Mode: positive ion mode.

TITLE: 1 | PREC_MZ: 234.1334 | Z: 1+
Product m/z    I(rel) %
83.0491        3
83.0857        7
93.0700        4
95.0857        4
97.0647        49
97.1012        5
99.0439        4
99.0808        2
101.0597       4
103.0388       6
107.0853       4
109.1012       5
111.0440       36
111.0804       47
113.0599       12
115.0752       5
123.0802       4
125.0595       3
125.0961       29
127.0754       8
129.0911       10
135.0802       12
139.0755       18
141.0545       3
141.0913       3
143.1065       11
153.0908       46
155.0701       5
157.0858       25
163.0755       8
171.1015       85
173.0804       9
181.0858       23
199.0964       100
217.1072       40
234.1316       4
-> Composition C10H20NO5+; not identified further. Confidence 1.00. RT 2.5 min.
Fragment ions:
- 83.0857: C6H11+
- 93.0700: C7H9+
- 97.0647: C6H9O+
- 97.1012: C7H13+
- 99.0439: C5H7O2+
- 103.0388: C4H7O3+
- 107.0853: C8H11+
- 109.1012: C8H13+
- 111.0440: C6H7O2+
- 111.0804: C7H11O+
- 113.0599: C6H9O2+
- 115.0752: C6H11O2+
- 129.0911: C7H13O2+
- 135.0802: C9H11O+
- 143.1065: C8H15O2+
- 155.0701: C8H11O3+
- 157.0858: C8H13O3+
- 163.0755: C10H11O2+
- 171.1015: C9H15O3+
- 173.0804: C8H13O4+
- 181.0858: C10H13O3+
- 199.0964: C10H15O4+
- 217.1072: C10H17O5+
- 234.1316: C10H20NO5+ (precursor)

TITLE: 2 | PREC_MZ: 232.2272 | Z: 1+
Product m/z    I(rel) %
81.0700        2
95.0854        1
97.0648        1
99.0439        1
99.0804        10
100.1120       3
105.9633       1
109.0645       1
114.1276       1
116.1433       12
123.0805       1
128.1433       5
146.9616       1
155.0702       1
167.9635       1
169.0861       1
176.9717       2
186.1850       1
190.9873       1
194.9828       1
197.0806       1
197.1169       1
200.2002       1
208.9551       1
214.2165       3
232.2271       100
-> Composition C13H30NO2+; not identified further. Confidence 0.98. RT 0.7 min.
Fragment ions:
- 81.0700: C6H9+
- 95.0854: C7H11+
- 97.0648: C6H9O+
- 99.0804: C6H11O+
- 100.1120: C6H14N+
- 114.1276: C7H16N+
- 116.1433: C7H18N+
- 128.1433: C8H18N+
- 186.1850: C11H24NO+
- 200.2002: C12H26NO+
- 214.2165: C13H28NO+
- 232.2271: C13H30NO2+ (precursor)

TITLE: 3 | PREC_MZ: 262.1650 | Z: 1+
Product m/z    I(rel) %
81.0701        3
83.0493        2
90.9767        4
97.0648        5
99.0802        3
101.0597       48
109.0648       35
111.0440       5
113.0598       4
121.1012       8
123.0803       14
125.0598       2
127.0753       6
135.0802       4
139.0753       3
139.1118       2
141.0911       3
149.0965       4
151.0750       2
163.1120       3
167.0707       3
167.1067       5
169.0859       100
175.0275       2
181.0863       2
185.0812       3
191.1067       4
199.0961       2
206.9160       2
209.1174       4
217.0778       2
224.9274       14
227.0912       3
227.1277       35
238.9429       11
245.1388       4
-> C12H24NO5+; most likely C12H20O5 as [M+NH4]+. No structure assigned. Confidence 0.94. RT 0.7 min.
Fragment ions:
- 97.0648: C6H9O+
- 101.0597: C5H9O2+
- 109.0648: C7H9O+
- 111.0440: C6H7O2+
- 167.1067: C10H15O2+
- 191.1067: C12H15O2+
- 227.1277: C12H19O4+
- 245.1388: C12H21O5+

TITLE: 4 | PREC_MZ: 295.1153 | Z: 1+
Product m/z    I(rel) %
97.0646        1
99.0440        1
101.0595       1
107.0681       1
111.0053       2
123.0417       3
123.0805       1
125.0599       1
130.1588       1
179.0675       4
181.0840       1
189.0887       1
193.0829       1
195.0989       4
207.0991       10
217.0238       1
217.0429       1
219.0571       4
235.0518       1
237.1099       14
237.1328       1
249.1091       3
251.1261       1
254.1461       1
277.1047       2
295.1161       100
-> C13H20NaO6+; most likely C13H20O6 as [M+Na]+. No structure assigned. Confidence 0.93. RT 2.8 min.
Fragment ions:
- 97.0646: C6H9O+
- 99.0440: C5H7O2+
- 101.0595: C5H9O2+
- 111.0053: C3H4NaO3+
- 123.0417: C5H8NaO2+
- 179.0675: C8H12NaO3+
- 181.0840: C8H14NaO3+
- 189.0887: C10H14NaO2+
- 193.0829: C9H14NaO3+
- 195.0989: C9H16NaO3+
- 207.0991: C10H16NaO3+
- 237.1099: C11H18NaO4+
- 249.1091: C12H18NaO4+
- 251.1261: C12H20NaO4+
- 277.1047: C13H18NaO5+
- 295.1161: C13H20NaO6+ (precursor)

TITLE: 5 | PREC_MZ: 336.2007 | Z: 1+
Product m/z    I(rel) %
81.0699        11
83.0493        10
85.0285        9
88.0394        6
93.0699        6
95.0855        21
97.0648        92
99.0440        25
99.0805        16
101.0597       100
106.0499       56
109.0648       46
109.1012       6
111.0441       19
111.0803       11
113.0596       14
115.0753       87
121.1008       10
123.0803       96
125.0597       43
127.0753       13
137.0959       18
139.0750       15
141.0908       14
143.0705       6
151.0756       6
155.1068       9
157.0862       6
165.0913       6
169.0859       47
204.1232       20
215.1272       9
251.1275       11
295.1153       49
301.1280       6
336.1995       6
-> Composition C15H30NO7+; not identified further. Confidence 0.98. RT 2.9 min.
Fragment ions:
- 81.0699: C6H9+
- 83.0493: C5H7O+
- 85.0285: C4H5O2+
- 93.0699: C7H9+
- 95.0855: C7H11+
- 97.0648: C6H9O+
- 99.0440: C5H7O2+
- 99.0805: C6H11O+
- 101.0597: C5H9O2+
- 109.0648: C7H9O+
- 109.1012: C8H13+
- 111.0441: C6H7O2+
- 111.0803: C7H11O+
- 113.0596: C6H9O2+
- 115.0753: C6H11O2+
- 143.0705: C7H11O3+
- 151.0756: C9H11O2+
- 155.1068: C9H15O2+
- 157.0862: C8H13O3+
- 165.0913: C10H13O2+
- 204.1232: C9H18NO4+
- 215.1272: C11H19O4+
- 251.1275: C14H19O4+
- 336.1995: C15H30NO7+ (precursor)

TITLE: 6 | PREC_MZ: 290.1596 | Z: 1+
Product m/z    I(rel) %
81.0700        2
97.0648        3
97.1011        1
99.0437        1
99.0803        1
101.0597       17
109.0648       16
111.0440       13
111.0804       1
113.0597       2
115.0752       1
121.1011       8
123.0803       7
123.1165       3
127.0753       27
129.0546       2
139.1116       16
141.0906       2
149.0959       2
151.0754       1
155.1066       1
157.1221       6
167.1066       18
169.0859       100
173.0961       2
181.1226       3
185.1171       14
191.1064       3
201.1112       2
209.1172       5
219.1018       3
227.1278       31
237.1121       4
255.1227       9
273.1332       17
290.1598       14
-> C13H24NO6+; most likely C13H20O6 as [M+NH4]+. No structure assigned. Confidence 0.92. RT 2.5 min.
Fragment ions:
- 101.0597: C5H9O2+
- 109.0648: C7H9O+
- 111.0440: C6H7O2+
- 139.1116: C9H15O+
- 157.1221: C9H17O2+
- 167.1066: C10H15O2+
- 185.1171: C10H17O3+
- 209.1172: C12H17O3+
- 227.1278: C12H19O4+
- 237.1121: C13H17O4+
- 255.1227: C13H19O5+
- 273.1332: C13H21O6+
- 290.1598: C13H24NO6+ (precursor)
Ranked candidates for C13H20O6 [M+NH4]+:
- 6,8-dioxotridecanedioic acid, O=C(O)CCCCC(=O)CC(=O)CCCCC(=O)O: 0.05
- CCC1CC(=O)OC(C)CC(=O)OC(C)CC(=O)O1: 0.03
- CC(C)(CC(=O)CC(=O)CC(C)(C)C(=O)O)C(=O)O (in silico): 0.03
- not listed: 0.89

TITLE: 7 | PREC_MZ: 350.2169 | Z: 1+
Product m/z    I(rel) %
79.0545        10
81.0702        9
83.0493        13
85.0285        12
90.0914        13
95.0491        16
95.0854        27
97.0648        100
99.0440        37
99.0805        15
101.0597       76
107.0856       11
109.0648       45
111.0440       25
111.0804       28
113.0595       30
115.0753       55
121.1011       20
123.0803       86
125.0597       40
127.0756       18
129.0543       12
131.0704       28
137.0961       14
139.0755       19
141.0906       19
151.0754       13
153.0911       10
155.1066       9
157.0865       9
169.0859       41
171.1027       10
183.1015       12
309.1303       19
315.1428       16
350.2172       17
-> C16H32NO7+; most likely C16H28O7 as [M+NH4]+. No structure assigned. Confidence 0.94. RT 2.9 min.
Fragment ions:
- 79.0545: C6H7+
- 81.0702: C6H9+
- 83.0493: C5H7O+
- 85.0285: C4H5O2+
- 95.0491: C6H7O+
- 95.0854: C7H11+
- 97.0648: C6H9O+
- 99.0440: C5H7O2+
- 99.0805: C6H11O+
- 101.0597: C5H9O2+
- 107.0856: C8H11+
- 109.0648: C7H9O+
- 111.0440: C6H7O2+
- 111.0804: C7H11O+
- 113.0595: C6H9O2+
- 115.0753: C6H11O2+
- 129.0543: C6H9O3+
- 151.0754: C9H11O2+
- 155.1066: C9H15O2+
- 157.0865: C8H13O3+
- 183.1015: C10H15O3+
- 350.2172: C16H32NO7+ (precursor)

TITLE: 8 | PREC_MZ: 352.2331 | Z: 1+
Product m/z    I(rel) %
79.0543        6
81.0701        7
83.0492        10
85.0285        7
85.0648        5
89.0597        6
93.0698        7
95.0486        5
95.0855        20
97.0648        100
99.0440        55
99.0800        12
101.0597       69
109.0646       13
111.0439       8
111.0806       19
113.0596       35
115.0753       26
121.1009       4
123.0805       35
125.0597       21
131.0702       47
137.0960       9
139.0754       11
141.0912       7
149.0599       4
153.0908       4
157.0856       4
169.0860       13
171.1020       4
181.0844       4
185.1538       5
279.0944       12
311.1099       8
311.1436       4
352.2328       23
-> C16H34NO7+; most likely C16H30O7 as [M+NH4]+. No structure assigned. Confidence 0.92. RT 2.8 min.
Fragment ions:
- 79.0543: C6H7+
- 81.0701: C6H9+
- 83.0492: C5H7O+
- 85.0285: C4H5O2+
- 85.0648: C5H9O+
- 89.0597: C4H9O2+
- 93.0698: C7H9+
- 95.0486: C6H7O+
- 95.0855: C7H11+
- 97.0648: C6H9O+
- 99.0440: C5H7O2+
- 99.0800: C6H11O+
- 101.0597: C5H9O2+
- 109.0646: C7H9O+
- 111.0439: C6H7O2+
- 111.0806: C7H11O+
- 113.0596: C6H9O2+
- 115.0753: C6H11O2+
- 157.0856: C8H13O3+
- 171.1020: C9H15O3+
- 185.1538: C11H21O2+
- 352.2328: C16H34NO7+ (precursor)

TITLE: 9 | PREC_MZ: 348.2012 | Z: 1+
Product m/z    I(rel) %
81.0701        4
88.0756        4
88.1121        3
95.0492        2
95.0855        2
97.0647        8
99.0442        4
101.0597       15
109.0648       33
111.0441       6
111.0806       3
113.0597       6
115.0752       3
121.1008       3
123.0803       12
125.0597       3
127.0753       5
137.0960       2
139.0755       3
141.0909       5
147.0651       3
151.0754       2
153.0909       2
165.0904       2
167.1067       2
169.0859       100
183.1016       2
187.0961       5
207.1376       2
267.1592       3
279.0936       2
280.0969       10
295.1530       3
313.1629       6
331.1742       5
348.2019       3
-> C16H30NO7+; most likely C16H26O7 as [M+NH4]+. No structure assigned. Confidence 0.95. RT 3.0 min.
Fragment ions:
- 97.0647: C6H9O+
- 101.0597: C5H9O2+
- 109.0648: C7H9O+
- 111.0441: C6H7O2+
- 113.0597: C6H9O2+
- 187.0961: C9H15O4+
- 331.1742: C16H27O7+
- 348.2019: C16H30NO7+ (precursor)

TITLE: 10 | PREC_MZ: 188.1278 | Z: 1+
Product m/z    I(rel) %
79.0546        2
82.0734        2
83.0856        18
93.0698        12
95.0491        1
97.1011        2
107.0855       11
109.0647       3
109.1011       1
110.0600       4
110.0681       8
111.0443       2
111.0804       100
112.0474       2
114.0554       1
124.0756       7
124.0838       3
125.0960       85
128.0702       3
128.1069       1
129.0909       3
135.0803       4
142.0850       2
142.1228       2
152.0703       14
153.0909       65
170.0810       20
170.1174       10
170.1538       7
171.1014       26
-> Composition C9H18NO3+; not identified further. Confidence 1.00. RT 2.7 min.
Fragment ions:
- 83.0856: C6H11+
- 93.0698: C7H9+
- 107.0855: C8H11+
- 111.0804: C7H11O+
- 170.1174: C9H16NO2+
- 171.1014: C9H15O3+

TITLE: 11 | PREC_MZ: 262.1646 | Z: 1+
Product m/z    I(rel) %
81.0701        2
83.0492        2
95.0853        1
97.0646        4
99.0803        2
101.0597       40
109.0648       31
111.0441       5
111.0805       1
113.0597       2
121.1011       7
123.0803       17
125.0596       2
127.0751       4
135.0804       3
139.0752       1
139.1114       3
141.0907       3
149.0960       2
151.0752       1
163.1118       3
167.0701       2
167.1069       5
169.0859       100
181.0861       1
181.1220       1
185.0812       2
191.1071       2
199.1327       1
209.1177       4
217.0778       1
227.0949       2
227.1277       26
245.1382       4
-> C12H24NO5+; most likely C12H20O5 as [M+NH4]+. No structure assigned. Confidence 0.96. RT 2.5 min.
Fragment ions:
- 101.0597: C5H9O2+
- 109.0648: C7H9O+
- 111.0441: C6H7O2+
- 167.1069: C10H15O2+
- 227.1277: C12H19O4+
- 245.1382: C12H21O5+

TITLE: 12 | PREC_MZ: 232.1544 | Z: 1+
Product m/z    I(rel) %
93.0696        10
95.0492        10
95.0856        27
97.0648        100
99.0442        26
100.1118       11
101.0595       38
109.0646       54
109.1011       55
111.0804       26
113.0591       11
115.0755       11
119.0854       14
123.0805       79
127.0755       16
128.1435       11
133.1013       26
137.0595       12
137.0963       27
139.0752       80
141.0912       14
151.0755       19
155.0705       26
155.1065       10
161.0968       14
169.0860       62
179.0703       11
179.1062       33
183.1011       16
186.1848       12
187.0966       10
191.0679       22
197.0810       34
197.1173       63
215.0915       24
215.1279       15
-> C11H22NO4+; most likely C11H18O4 as [M+NH4]+. No structure assigned. Confidence 0.93. RT 2.6 min.
Fragment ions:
- 93.0696: C7H9+
- 95.0492: C6H7O+
- 95.0856: C7H11+
- 97.0648: C6H9O+
- 99.0442: C5H7O2+
- 101.0595: C5H9O2+
- 109.0646: C7H9O+
- 109.1011: C8H13+
- 111.0804: C7H11O+
- 113.0591: C6H9O2+
- 115.0755: C6H11O2+
- 119.0854: C9H11+
- 133.1013: C10H13+
- 137.0595: C8H9O2+
- 151.0755: C9H11O2+
- 155.0705: C8H11O3+
- 155.1065: C9H15O2+
- 161.0968: C11H13O+
- 179.1062: C11H15O2+
- 183.1011: C10H15O3+
- 187.0966: C9H15O4+
- 197.1173: C11H17O3+
- 215.1279: C11H19O4+

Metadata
Acquired on: Q Exactive
Method: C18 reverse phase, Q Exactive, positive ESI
Run type: blank
Dataset: Lab ETNP 2017 and 2018
